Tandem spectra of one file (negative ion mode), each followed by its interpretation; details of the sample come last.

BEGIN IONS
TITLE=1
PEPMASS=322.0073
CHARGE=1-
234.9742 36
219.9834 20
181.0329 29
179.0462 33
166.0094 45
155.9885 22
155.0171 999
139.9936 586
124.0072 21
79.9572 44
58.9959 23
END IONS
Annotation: Likely formula C10H13NO7S2 ([M-H]-, ion C10H12NO7S2-). Collision energy 40.
Fragment ions: 139.9936 C6H4O2S-•; 155.0171 C7H7O2S-

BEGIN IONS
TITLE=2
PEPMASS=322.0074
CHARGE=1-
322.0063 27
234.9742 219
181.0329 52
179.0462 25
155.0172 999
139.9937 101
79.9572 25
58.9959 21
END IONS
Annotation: Likely formula C10H13NO7S2 ([M-H]-, ion C10H12NO7S2-). Collision energy 30.
Fragment ions: 139.9937 C6H4O2S-•; 155.0172 C7H7O2S-; 181.0329 C9H9O2S-; 234.9742 C7H7O5S2- loss of C3H5NO2; 322.0063 C10H12NO7S2- (precursor)

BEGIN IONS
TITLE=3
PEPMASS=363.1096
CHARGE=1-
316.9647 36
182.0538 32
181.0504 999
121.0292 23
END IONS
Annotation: Ion formula C18H19O8-; adduct and structure open. Collision energy 10.
Fragment ions: 181.0504 C9H9O4-

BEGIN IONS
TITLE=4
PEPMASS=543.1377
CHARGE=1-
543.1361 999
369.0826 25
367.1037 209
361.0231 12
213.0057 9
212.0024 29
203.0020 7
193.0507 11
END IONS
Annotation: Likely formula C23H28O15 ([M-H]-, ion C23H27O15-). Collision energy 10.
Fragment ions: 193.0507 C10H9O4-; 361.0231 C9H13O15-; 367.1037 C17H19O9-; 369.0826 C16H17O10-; 543.1361 C23H27O15- (precursor)

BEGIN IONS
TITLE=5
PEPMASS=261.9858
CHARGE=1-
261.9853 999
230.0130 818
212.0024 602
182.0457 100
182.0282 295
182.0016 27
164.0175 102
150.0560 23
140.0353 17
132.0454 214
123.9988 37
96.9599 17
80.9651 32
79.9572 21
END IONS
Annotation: Best formula C8H9NO5S2 as [M-H]-; not identified further. Collision energy 20.
Fragment ions: 132.0454 C8H6NO-; 164.0175 C8H6NOS- loss of H2O4S; 182.0282 C8H8NO2S- loss of SO3; 182.0457 C8H8NO4- loss of OS2; 212.0024 C8H6NO4S- loss of H2OS; 230.0130 C8H8NO5S- loss of S; 261.9853 C8H8NO5S2- (precursor)

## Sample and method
Source given for the study: Homo sapiens
Data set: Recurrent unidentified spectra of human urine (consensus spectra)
